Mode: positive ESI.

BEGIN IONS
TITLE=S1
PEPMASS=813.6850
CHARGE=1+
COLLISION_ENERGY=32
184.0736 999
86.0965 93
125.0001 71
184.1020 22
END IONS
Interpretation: [M+H]+ of SM 42:2;O2, C47H93N2O6P (rule-based lipid annotation). It comes off at 16.7 min.
Fragment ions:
184.0736 C5H15NO4P+
125.0001 C2H6O4P+
86.0965 C5H12N+

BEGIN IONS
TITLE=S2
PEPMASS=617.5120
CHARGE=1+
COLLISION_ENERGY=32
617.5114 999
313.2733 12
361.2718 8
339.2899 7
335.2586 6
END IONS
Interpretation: Ion formula probably C37H70NaO5+. It comes off at 16.7 min.
Fragment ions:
617.5114 C37H70NaO5+ precursor
361.2718 C21H38NaO3+
339.2899 C21H39O3+
335.2586 C21H35O3+
313.2733 C19H37O3+

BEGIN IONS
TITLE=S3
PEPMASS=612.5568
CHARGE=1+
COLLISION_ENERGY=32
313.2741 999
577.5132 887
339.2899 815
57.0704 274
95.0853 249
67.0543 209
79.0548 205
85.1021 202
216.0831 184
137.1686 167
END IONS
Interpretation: Ion C37H74NO5+, likely [M+NH4]+ of C37H70O5; structure open. Likely class: Glycerolipids. (p = 0.95). It comes off at 16.8 min.
Fragment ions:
339.2899 C21H39O3+
313.2741 C19H37O3+
95.0853 C7H11+
85.1021 C6H13+
79.0548 C6H7+
67.0543 C5H7+
57.0704 C4H9+

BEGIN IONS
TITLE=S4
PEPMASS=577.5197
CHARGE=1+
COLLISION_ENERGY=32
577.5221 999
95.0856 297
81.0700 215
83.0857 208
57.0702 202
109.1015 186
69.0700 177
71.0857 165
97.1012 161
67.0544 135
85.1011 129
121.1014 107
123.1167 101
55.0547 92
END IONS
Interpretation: Composition C37H69O4+; not identified further. Likely class: Glycerolipids. (p = 1.00). It comes off at 16.8 min.
Fragment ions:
577.5221 C37H69O4+ precursor
123.1167 C9H15+
121.1014 C9H13+
109.1015 C8H13+
97.1012 C7H13+
95.0856 C7H11+
85.1011 C6H13+
83.0857 C6H11+
81.0700 C6H9+
71.0857 C5H11+
69.0700 C5H9+
67.0544 C5H7+
57.0702 C4H9+
55.0547 C4H7+

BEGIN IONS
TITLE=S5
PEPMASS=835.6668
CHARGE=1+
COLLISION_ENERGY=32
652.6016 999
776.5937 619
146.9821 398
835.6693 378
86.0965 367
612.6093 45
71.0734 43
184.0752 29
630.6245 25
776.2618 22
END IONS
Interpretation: Composition C47H93N2NaO6P+; not identified further. (p = 1.00). It comes off at 16.8 min.
Fragment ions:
835.6693 C47H93N2NaO6P+ precursor
776.5937 C44H84NNaO6P+ (loss of C3H9N)
612.6093 C42H78NO+
146.9821 C2H5NaO4P+
86.0965 C5H12N+

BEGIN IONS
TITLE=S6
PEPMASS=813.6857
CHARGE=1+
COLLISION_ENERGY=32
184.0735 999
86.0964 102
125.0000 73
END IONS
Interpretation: [M+H]+ of SM 42:2;O2, C47H93N2O6P (rule-based lipid annotation). Only the total of carbons and double bonds is known. It comes off at 16.8 min.
Fragment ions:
184.0735 C5H15NO4P+
125.0000 C2H6O4P+
86.0964 C5H12N+

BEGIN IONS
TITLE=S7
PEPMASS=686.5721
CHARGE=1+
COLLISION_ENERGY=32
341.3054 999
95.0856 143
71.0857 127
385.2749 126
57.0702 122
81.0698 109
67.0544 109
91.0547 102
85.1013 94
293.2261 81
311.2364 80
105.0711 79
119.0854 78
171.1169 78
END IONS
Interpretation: Level 3: DG 18:0_22:6 | C43H72O5 | [M+NH4]+. It comes off at 16.8 min.
Fragment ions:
385.2749 C25H37O3+
341.3054 C21H41O3+
311.2364 C22H31O+
293.2261 C22H29+
171.1169 C13H15+
119.0854 C9H11+
95.0856 C7H11+
91.0547 C7H7+
85.1013 C6H13+
81.0698 C6H9+
71.0857 C5H11+
67.0544 C5H7+
57.0702 C4H9+

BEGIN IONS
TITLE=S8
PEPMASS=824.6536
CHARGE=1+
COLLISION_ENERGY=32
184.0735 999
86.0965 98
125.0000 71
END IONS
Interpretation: Lipid: PC O-40:4 (C48H90NO7P, [M+H]+). It comes off at 16.8 min.
Fragment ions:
184.0735 C5H15NO4P+
125.0000 C2H6O4P+
86.0965 C5H12N+

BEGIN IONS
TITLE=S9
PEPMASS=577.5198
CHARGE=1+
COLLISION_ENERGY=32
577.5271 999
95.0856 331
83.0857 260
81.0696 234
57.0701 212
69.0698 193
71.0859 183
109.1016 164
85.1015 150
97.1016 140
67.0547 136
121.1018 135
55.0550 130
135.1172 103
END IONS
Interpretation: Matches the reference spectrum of DG 34:1: C37H70O5, ion [M+H-H2O]+. Only the total of carbons and double bonds is known. Class: diacylglycerol. It comes off at 16.9 min.
Fragment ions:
135.1172 C10H15+
121.1018 C9H13+
109.1016 C8H13+
97.1016 C7H13+
95.0856 C7H11+
85.1015 C6H13+
83.0857 C6H11+
81.0696 C6H9+
71.0859 C5H11+
69.0698 C5H9+
67.0547 C5H7+
57.0701 C4H9+
55.0550 C4H7+

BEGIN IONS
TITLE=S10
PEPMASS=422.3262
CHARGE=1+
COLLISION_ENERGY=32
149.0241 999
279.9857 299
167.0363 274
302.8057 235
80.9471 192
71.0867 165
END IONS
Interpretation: No annotation. It comes off at 16.9 min.

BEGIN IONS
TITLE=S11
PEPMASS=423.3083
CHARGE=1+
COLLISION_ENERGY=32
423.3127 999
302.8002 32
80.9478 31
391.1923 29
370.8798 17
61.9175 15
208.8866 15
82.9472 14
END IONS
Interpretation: No confident match or formula. It comes off at 16.9 min.

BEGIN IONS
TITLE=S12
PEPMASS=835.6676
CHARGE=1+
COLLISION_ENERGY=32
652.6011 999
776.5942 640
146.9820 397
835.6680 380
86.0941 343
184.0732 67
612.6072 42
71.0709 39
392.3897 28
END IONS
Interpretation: Composition C47H93N2NaO6P+; not identified further. (p = 1.00). It comes off at 16.9 min.
Fragment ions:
835.6680 C47H93N2NaO6P+ precursor
776.5942 C44H84NNaO6P+ (loss of C3H9N)
146.9820 C2H5NaO4P+

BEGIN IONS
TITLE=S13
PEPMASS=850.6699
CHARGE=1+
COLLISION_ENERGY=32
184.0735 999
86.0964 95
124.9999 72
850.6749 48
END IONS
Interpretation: Lipid: PC O-42:5 (C50H92NO7P, [M+H]+). Sum composition; the individual chains are not resolved. It comes off at 16.9 min.
Fragment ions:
850.6749 C50H93NO7P+ precursor
184.0735 C5H15NO4P+
124.9999 C2H6O4P+
86.0964 C5H12N+

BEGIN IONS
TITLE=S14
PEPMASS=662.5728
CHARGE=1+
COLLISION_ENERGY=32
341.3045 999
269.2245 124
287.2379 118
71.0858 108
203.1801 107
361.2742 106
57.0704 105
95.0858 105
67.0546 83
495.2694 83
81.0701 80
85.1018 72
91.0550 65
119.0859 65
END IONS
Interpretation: [M+NH4]+ of C41H72O5. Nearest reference: DG 18:0_20:4; the fit is partial. Chain lengths come from the fragments; sn-positions and double-bond positions are open. (diacylglycerol). It comes off at 16.9 min.
Fragment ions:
361.2742 C23H37O3+
341.3045 C21H41O3+
287.2379 C20H31O+
203.1801 C15H23+
119.0859 C9H11+
95.0858 C7H11+
91.0550 C7H7+

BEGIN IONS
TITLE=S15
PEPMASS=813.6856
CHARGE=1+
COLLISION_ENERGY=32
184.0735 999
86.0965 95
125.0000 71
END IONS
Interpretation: Level 3: SM 42:2;O2 | C47H93N2O6P | [M+H]+. It comes off at 17.0 min.
Fragment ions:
184.0735 C5H15NO4P+
125.0000 C2H6O4P+
86.0965 C5H12N+

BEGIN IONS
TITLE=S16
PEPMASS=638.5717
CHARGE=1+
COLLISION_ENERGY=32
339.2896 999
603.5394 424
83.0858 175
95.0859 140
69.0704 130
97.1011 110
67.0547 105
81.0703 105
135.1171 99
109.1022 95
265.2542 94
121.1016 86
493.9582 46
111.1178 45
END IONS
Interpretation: Ion formula probably C39H76NO5+. It comes off at 17.0 min.
Fragment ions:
339.2896 C21H39O3+
135.1171 C10H15+
121.1016 C9H13+
111.1178 C8H15+
109.1022 C8H13+
97.1011 C7H13+
95.0859 C7H11+
83.0858 C6H11+
81.0703 C6H9+
69.0704 C5H9+
67.0547 C5H7+

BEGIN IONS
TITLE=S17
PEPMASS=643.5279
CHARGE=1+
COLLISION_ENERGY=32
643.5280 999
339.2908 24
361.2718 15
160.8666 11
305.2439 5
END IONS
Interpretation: Ion C39H72NaO5+, likely [M+Na]+ of C39H72O5; structure open. Likely class: Glycerolipids. (p = 0.99). It comes off at 17.0 min.
Fragment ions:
643.5280 C39H72NaO5+ precursor
361.2718 C21H38NaO3+
339.2908 C21H39O3+

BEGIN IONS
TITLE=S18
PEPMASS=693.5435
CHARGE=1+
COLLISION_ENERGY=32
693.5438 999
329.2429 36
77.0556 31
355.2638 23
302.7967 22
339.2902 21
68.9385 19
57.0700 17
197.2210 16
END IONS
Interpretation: Unassigned. It comes off at 17.0 min.

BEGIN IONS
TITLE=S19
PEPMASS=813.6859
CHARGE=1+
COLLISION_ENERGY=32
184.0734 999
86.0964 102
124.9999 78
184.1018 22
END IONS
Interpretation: Level 3: SM 42:2;O2 | C47H93N2O6P | [M+H]+. It comes off at 17.0 min.
Fragment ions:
184.0734 C5H15NO4P+
124.9999 C2H6O4P+
86.0964 C5H12N+

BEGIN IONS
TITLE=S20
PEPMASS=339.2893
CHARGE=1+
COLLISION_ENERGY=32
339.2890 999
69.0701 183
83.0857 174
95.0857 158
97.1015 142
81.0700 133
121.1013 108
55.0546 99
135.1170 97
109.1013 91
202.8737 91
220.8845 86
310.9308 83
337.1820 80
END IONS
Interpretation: Composition C21H39O3+; not identified further. Likely class: Glycerolipids. May be an in-source fragment. (p = 1.00). It comes off at 17.0 min.
Fragment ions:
339.2890 C21H39O3+ precursor
135.1170 C10H15+
121.1013 C9H13+
109.1013 C8H13+
97.1015 C7H13+
95.0857 C7H11+
83.0857 C6H11+
81.0700 C6H9+
69.0701 C5H9+
55.0546 C4H7+

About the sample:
Instrument: Thermo Q Exactive HF-X Orbitrap
Preparation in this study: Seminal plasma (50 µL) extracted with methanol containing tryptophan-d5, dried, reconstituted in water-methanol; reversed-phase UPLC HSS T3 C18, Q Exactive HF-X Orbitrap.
Sample metadata: run type: pooled QC; material: Seminal plasma; chromatography: Reversed phase; Acquity UPLC HSS T3 C18 (100 x 2.1mm, 1.8um)
Project: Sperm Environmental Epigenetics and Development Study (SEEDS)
